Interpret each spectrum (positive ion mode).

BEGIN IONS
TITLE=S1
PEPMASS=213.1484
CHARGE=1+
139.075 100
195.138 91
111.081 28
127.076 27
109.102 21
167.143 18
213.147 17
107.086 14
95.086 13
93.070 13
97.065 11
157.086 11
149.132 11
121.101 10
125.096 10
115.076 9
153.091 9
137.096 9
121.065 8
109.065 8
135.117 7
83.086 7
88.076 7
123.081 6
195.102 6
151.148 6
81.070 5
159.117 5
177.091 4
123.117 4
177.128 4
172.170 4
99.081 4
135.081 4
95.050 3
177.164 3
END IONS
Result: Likely formula C12H20O3 ([M+H]+, ion C12H21O3+). RT 556 s.
Peak formulas, by exact mass: 213.147 = precursor; 195.138 = C12H19O2+ (loss of H2O); 167.143 = C11H19O+ (loss of CH2O2); 159.117 = C12H15+ (loss of 3 H2O); 157.086 = C8H13O3+ (loss of C4H8); 153.091 = C9H13O2+ (loss of C3H8O); 151.148 = C11H19+ (loss of CH2O3); 149.132 = C11H17+ (loss of CH2O2 + H2O); 135.117 = C10H15+ (loss of C2H6O3); 127.076 = C7H11O2+ (loss of C5H10O); 125.096 = C8H13O+ (loss of C4H8O2); 123.117 = C9H15+ (loss of C3H6O3); 115.076 = C6H11O2+ (loss of C6H10O); 111.081 = C7H11O+; 109.102 = C8H13+; 109.065 = C7H9O+; 107.086 = C8H11+; 97.065 = C6H9O+; 95.086 = C7H11+; 93.070 = C7H9+; 83.086 = C6H11+; 81.070 = C6H9+

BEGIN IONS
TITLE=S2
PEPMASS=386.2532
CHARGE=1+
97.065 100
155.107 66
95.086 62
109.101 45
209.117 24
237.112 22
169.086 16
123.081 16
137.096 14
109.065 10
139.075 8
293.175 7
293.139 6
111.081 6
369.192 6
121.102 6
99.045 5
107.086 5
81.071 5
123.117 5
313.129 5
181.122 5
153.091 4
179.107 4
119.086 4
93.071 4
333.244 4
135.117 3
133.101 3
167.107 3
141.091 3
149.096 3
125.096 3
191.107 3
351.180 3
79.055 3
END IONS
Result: Likely formula C20H32O6 ([M+NH4]+, ion C20H36NO6+). RT 558 s.
Peak formulas, by exact mass: 293.175 = C17H25O4+ (loss of C3H11NO2); 209.117 = C12H17O3+; 181.122 = C11H17O2+; 169.086 = C9H13O3+; 155.107 = C9H15O2+; 123.117 = C9H15+; 111.081 = C7H11O+; 109.101 = C8H13+; 109.065 = C7H9O+; 107.086 = C8H11+; 99.045 = C5H7O2+; 97.065 = C6H9O+; 95.086 = C7H11+; 81.071 = C6H9+

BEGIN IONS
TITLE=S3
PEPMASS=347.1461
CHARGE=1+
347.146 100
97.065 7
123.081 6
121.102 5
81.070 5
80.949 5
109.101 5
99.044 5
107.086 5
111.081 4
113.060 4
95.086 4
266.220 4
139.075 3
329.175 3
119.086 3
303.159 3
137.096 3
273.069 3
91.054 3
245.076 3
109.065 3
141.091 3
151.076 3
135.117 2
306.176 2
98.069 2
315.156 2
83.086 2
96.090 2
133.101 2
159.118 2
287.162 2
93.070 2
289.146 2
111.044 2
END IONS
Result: Likely formula C17H24O6 ([M+Na]+, ion C17H24NaO6+). RT 560 s.
Peak formulas, by exact mass: 347.146 = precursor; 303.159 = C16H24NaO4+ (loss of CO2); 159.118 = C12H15+; 151.076 = C9H11O2+; 141.091 = C8H13O2+; 135.117 = C10H15+; 133.101 = C10H13+; 119.086 = C9H11+; 113.060 = C6H9O2+; 111.081 = C7H11O+; 111.044 = C6H7O2+; 109.101 = C8H13+; 109.065 = C7H9O+; 107.086 = C8H11+; 99.044 = C5H7O2+; 97.065 = C6H9O+; 95.086 = C7H11+; 93.070 = C7H9+; 91.054 = C7H7+; 83.086 = C6H11+; 81.070 = C6H9+

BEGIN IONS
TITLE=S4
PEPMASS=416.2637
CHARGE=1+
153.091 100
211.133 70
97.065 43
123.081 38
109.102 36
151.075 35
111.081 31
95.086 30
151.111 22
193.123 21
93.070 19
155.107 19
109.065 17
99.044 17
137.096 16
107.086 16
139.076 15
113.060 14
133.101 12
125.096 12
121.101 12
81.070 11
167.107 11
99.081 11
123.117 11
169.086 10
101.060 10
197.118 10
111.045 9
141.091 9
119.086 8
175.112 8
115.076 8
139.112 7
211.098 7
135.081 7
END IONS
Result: Likely formula C21H34O7 ([M+NH4]+, ion C21H38NO7+). RT 561 s.
Peak formulas, by exact mass: 211.133 = C12H19O3+; 211.098 = C11H15O4+; 197.118 = C11H17O3+; 193.123 = C12H17O2+; 175.112 = C12H15O+; 169.086 = C9H13O3+; 167.107 = C10H15O2+; 155.107 = C9H15O2+; 153.091 = C9H13O2+; 151.111 = C10H15O+; 151.075 = C9H11O2+; 141.091 = C8H13O2+; 139.112 = C9H15O+; 135.081 = C9H11O+; 133.101 = C10H13+; 125.096 = C8H13O+; 123.117 = C9H15+; 119.086 = C9H11+; 115.076 = C6H11O2+; 113.060 = C6H9O2+; 111.081 = C7H11O+; 111.045 = C6H7O2+; 109.102 = C8H13+; 109.065 = C7H9O+; 107.086 = C8H11+; 101.060 = C5H9O2+; 99.081 = C6H11O+; 99.044 = C5H7O2+; 97.065 = C6H9O+; 95.086 = C7H11+; 93.070 = C7H9+; 81.070 = C6H9+

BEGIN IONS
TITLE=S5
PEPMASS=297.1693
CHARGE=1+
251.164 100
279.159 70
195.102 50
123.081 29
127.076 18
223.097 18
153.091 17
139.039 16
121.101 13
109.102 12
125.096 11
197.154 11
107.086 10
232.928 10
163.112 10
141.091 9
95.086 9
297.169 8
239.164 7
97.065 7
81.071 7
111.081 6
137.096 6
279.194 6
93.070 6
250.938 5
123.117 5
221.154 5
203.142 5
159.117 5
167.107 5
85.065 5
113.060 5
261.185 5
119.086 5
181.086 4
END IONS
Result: Likely formula C16H24O5 ([M+H]+, ion C16H25O5+). RT 562 s.
Peak formulas, by exact mass: 297.169 = precursor; 279.159 = C16H23O4+ (loss of H2O); 251.164 = C15H23O3+ (loss of CH2O2); 239.164 = C14H23O3+ (loss of C2H2O2); 223.097 = C12H15O4+ (loss of C4H10O); 221.154 = C14H21O2+ (loss of C2H4O3); 197.154 = C12H21O2+; 195.102 = C11H15O3+; 181.086 = C10H13O3+; 167.107 = C10H15O2+; 163.112 = C11H15O+; 159.117 = C12H15+; 153.091 = C9H13O2+; 141.091 = C8H13O2+; 139.039 = C7H7O3+; 127.076 = C7H11O2+; 125.096 = C8H13O+; 123.117 = C9H15+; 119.086 = C9H11+; 113.060 = C6H9O2+; 111.081 = C7H11O+; 109.102 = C8H13+; 107.086 = C8H11+; 97.065 = C6H9O+; 95.086 = C7H11+; 93.070 = C7H9+; 85.065 = C5H9O+; 81.071 = C6H9+

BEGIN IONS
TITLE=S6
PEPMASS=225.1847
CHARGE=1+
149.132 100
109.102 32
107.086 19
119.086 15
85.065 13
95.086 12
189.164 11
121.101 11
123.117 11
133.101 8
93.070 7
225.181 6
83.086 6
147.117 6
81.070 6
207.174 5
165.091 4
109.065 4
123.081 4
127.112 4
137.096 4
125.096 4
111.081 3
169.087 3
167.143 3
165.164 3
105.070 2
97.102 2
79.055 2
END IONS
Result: Likely formula C14H24O2 ([M+H]+, ion C14H25O2+). RT 562 s.
Peak formulas, by exact mass: 207.174 = C14H23O+ (loss of H2O); 189.164 = C14H21+ (loss of 2 H2O); 149.132 = C11H17+ (loss of C3H8O2); 147.117 = C11H15+ (loss of C3H10O2); 123.117 = C9H15+; 119.086 = C9H11+; 109.102 = C8H13+; 109.065 = C7H9O+; 107.086 = C8H11+; 95.086 = C7H11+; 93.070 = C7H9+; 85.065 = C5H9O+; 83.086 = C6H11+; 81.070 = C6H9+

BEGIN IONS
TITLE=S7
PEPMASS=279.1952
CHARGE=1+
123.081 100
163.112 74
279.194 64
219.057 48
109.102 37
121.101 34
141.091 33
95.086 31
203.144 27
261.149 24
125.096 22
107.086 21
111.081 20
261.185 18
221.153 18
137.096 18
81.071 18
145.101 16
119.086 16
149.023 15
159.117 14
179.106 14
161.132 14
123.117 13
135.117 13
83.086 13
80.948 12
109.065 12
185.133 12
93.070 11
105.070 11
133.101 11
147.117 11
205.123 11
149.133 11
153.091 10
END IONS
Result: Ion formula C17H27O3+; adduct and structure open. RT 566 s.
Peak formulas, by exact mass: 279.194 = precursor; 261.185 = C17H25O2+ (loss of H2O); 205.123 = C13H17O2+ (loss of C4H10O); 203.144 = C14H19O+ (loss of C3H8O2); 185.133 = C14H17+ (loss of C3H10O3); 179.106 = C11H15O2+; 163.112 = C11H15O+; 161.132 = C12H17+; 159.117 = C12H15+; 153.091 = C9H13O2+; 149.133 = C11H17+; 147.117 = C11H15+; 145.101 = C11H13+; 141.091 = C8H13O2+; 135.117 = C10H15+; 133.101 = C10H13+; 125.096 = C8H13O+; 123.117 = C9H15+; 119.086 = C9H11+; 111.081 = C7H11O+; 109.102 = C8H13+; 109.065 = C7H9O+; 107.086 = C8H11+; 105.070 = C8H9+; 95.086 = C7H11+; 93.070 = C7H9+; 83.086 = C6H11+; 81.071 = C6H9+

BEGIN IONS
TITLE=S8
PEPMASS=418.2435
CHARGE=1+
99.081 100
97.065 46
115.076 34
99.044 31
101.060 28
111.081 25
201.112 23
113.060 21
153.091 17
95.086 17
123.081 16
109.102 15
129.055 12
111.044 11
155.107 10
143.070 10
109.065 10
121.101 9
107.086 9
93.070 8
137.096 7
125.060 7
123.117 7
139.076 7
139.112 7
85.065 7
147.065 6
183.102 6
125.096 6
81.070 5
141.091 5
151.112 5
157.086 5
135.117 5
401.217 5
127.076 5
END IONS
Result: Likely formula C20H32O8 ([M+NH4]+, ion C20H36NO8+). RT 567 s.
Peak formulas, by exact mass: 401.217 = C20H33O8+ (loss of NH3); 201.112 = C10H17O4+; 183.102 = C10H15O3+; 157.086 = C8H13O3+; 155.107 = C9H15O2+; 153.091 = C9H13O2+; 151.112 = C10H15O+; 147.065 = C6H11O4+; 143.070 = C7H11O3+; 141.091 = C8H13O2+; 139.112 = C9H15O+; 135.117 = C10H15+; 129.055 = C6H9O3+; 127.076 = C7H11O2+; 125.096 = C8H13O+; 125.060 = C7H9O2+; 123.117 = C9H15+; 115.076 = C6H11O2+; 113.060 = C6H9O2+; 111.081 = C7H11O+; 111.044 = C6H7O2+; 109.102 = C8H13+; 109.065 = C7H9O+; 107.086 = C8H11+; 101.060 = C5H9O2+; 99.081 = C6H11O+; 99.044 = C5H7O2+; 97.065 = C6H9O+; 95.086 = C7H11+; 93.070 = C7H9+; 85.065 = C5H9O+; 81.070 = C6H9+

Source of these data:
Acquired on: Q Exactive
Method: IODA acquisition, positive mode
Run type: blank
Study: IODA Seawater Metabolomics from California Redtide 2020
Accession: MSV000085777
